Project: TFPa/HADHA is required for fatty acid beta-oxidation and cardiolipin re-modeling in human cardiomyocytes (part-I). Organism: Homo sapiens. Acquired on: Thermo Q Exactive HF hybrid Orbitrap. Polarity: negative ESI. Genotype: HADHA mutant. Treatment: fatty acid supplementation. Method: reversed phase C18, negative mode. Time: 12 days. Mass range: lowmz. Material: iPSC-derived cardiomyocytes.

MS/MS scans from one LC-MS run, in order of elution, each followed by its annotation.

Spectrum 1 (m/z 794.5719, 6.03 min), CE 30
(794.572 : 29.0) (C45H81NO8P- (precursor)) | (480.310 : 5.8) (C23H47NO7P-) | (331.264 : 100.0) (C22H35O2-) | (283.264 : 58.3) (C18H35O2-) | (140.011 : 6.0) | (78.958 : 4.6)
ID: Lipid: PE 18:0_22:4 (C45H82NO8P, [M-H]-).

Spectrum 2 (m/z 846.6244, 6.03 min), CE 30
(772.588 : 43.7) (C43H83NO8P- (C3H6O2 lost)) | (309.280 : 4.4) (C20H37O2-) | (283.264 : 37.3) (C18H35O2-) | (281.249 : 100.0) (C18H33O2-) | (255.233 : 4.3) (C16H31O2-)
ID: phosphatidylcholine; PC 18:0_18:1; C44H86NO8P; [M+CH3COO]-.

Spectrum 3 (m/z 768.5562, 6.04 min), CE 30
(768.556 : 23.2) (C43H79NO8P- (precursor)) | (480.310 : 6.6) (C23H47NO7P-) | (305.249 : 100.0) (C20H33O2-) | (283.264 : 44.2) (C18H35O2-) | (140.011 : 5.0)
ID: Head-group and chain ions give phosphatidylethanolamine: PE 18:0_20:3, C43H80NO8P, [M-H]-.

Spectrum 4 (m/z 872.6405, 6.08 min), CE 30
(798.604 : 41.5) (C45H85NO8P- (C3H6O2 lost)) | (335.296 : 5.1) (C22H39O2-) | (309.280 : 48.5) (C20H37O2-) | (307.264 : 6.7) (C20H35O2-) | (281.249 : 100.0) (C18H33O2-) | (255.233 : 7.2) (C16H31O2-)
ID: PC 18:1_20:1, C46H88NO8P, [M+CH3COO]-; phosphatidylcholine by its class-specific fragments.

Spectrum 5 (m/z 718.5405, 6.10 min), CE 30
(718.541 : 20.0) (C39H77NO8P- (precursor)) | (283.264 : 9.1) (C18H35O2-) | (269.249 : 100.0) (C17H33O2-) | (255.233 : 25.4) (C16H31O2-)
ID: phosphatidylethanolamine; PE 17:0_17:0; C39H78NO8P; [M-H]-.

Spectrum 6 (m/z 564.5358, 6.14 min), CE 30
(564.537 : 93.3) (C36H70NO3- (precursor)) | (534.526 : 14.2) (C35H68NO2- (CH2O lost)) | (516.515 : 11.2) | (324.291 : 13.3) (C20H38NO2-) | (308.296 : 100.0) (C20H38NO-) | (283.264 : 13.0) (C18H35O2-) | (282.280 : 20.0) (C18H36NO-) | (265.254 : 29.0) (C18H33O-) | (263.238 : 17.3) (C18H31O-) | (237.222 : 28.7) (C16H29O-)
ID: Cer 36:1;O2, C36H71NO3, [M-H]- (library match).

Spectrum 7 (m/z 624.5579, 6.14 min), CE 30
(564.537 : 100.0) (C36H70NO3- (C2H4O2 lost)) | (534.526 : 7.8) (C35H68NO2- (C3H6O3 lost)) | (532.512 : 4.7) | (324.291 : 5.6) (C20H38NO2-) | (308.296 : 41.1) (C20H38NO-) | (283.265 : 6.3) (C18H35O2-) | (282.280 : 9.0) (C18H36NO-) | (265.254 : 10.6) (C18H33O-) | (263.238 : 7.6) (C18H31O-) | (237.222 : 11.0) (C16H29O-)
ID: C38H74NO5-; most likely C36H71NO3 as [M+CH3COO]-. No structure assigned. Likely class: Sphingolipids. (p = 1.00)

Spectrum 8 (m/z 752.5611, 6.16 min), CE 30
(752.561 : 20.4) (C43H79NO7P- (precursor)) | (436.284 : 9.6) (C21H43NO6P-) | (333.280 : 100.0) (C22H37O2-) | (305.249 : 10.1) (C20H33O2-)
ID: C43H79NO7P-; most likely C43H80NO7P as [M-H]-. No structure assigned. (p = 0.99)

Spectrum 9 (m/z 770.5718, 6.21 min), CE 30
(770.572 : 30.1) (C43H81NO8P- (precursor)) | (309.280 : 82.7) (C20H37O2-) | (307.264 : 4.3) (C20H35O2-) | (281.249 : 100.0) (C18H33O2-) | (140.011 : 4.4)
ID: phosphatidylethanolamine; PE 18:1_20:1; C43H82NO8P; [M-H]-.

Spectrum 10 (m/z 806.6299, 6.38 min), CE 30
(732.593 : 31.4) (C41H83NO7P- (C3H6O2 lost)) | (494.362 : 6.9) (C25H53NO6P-) | (255.233 : 100.0) (C16H31O2-)
ID: C44H89NO9P-; most likely C42H86NO7P as [M+CH3COO]-. No structure assigned. Likely class: Glycerophospholipids. (p = 0.97)

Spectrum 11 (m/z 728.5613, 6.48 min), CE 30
(728.562 : 23.6) (C41H79NO7P- (precursor)) | (464.315 : 7.3) (C23H47NO6P-) | (309.280 : 16.7) (C20H37O2-) | (281.249 : 100.0) (C18H33O2-)
ID: Composition C41H79NO7P-; not identified further. Likely class: Glycerophospholipids. (p = 1.00)

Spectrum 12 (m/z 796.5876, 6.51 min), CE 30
(796.588 : 28.9) (C45H83NO8P- (precursor)) | (480.311 : 5.1) (C23H47NO7P-) | (333.280 : 100.0) (C22H37O2-) | (283.264 : 40.7) (C18H35O2-) | (140.011 : 4.3) (C2H7NO4P-)
ID: phosphatidylethanolamine; PE 18:0_22:3; C45H84NO8P; [M-H]-.

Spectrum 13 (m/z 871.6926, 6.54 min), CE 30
(797.656 : 100.0) (C46H90N2O6P- (C3H6O2 lost)) | (168.042 : 35.1) (C4H11NO4P-) | (78.958 : 29.0)
ID: C49H96N2O8P-; most likely C47H93N2O6P as [M+CH3COO]-. No structure assigned. Likely class: Sphingolipids. (p = 0.99)

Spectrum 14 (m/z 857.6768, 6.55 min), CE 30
(797.656 : 100.0) (C46H90N2O6P- (C2H4O2 lost)) | (168.042 : 49.4) (C4H11NO4P-) | (78.958 : 49.2)
ID: Lipid SM 42:2;O2 (C47H93N2O6P, [M+HCOO]-); chains and positions are not fixed. (p = 1.00)

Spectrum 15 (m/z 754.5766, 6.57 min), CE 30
(754.577 : 37.1) (C43H81NO7P- (precursor)) | (436.284 : 8.0) (C21H43NO6P-) | (335.296 : 100.0) (C22H39O2-) | (309.280 : 25.9) (C20H37O2-) | (307.264 : 46.9) (C20H35O2-) | (78.958 : 4.0)
ID: C43H81NO7P-; most likely C43H82NO7P as [M-H]-. No structure assigned. Likely class: Glycerophospholipids. (p = 0.98)

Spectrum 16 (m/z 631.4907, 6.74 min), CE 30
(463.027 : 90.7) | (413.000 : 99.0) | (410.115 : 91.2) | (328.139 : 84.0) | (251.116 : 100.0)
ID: Unknown.

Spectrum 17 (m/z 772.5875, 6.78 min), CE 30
(772.587 : 21.7) (C43H83NO8P- (precursor)) | (311.296 : 5.4) (C20H39O2-) | (309.280 : 100.0) (C20H37O2-) | (283.264 : 33.9) (C18H35O2-) | (281.249 : 9.4) (C18H33O2-)
ID: [M-H]- of PE 18:0_20:1, C43H84NO8P (rule-based lipid annotation).

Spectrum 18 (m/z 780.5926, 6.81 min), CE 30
(780.593 : 17.3) (C45H83NO7P- (precursor)) | (464.315 : 9.1) (C23H47NO6P-) | (446.305 : 4.2) (C23H45NO5P-) | (333.280 : 100.0) (C22H37O2-)
ID: C45H83NO7P-; most likely C45H84NO7P as [M-H]-. No structure assigned. Likely class: Glycerophospholipids. (p = 0.99)

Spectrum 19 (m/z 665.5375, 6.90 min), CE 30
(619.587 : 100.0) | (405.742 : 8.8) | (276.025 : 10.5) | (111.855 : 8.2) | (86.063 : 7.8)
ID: Unknown.

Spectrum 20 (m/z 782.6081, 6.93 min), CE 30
(782.608 : 24.5) (C45H85NO7P- (precursor)) | (466.331 : 10.2) (C23H49NO6P-) | (448.320 : 4.6) (C23H47NO5P-) | (333.280 : 100.0) (C22H37O2-)
ID: C45H85NO7P-; most likely C45H86NO7P as [M-H]-. No structure assigned. Likely class: Glycerophospholipids. (p = 0.99)
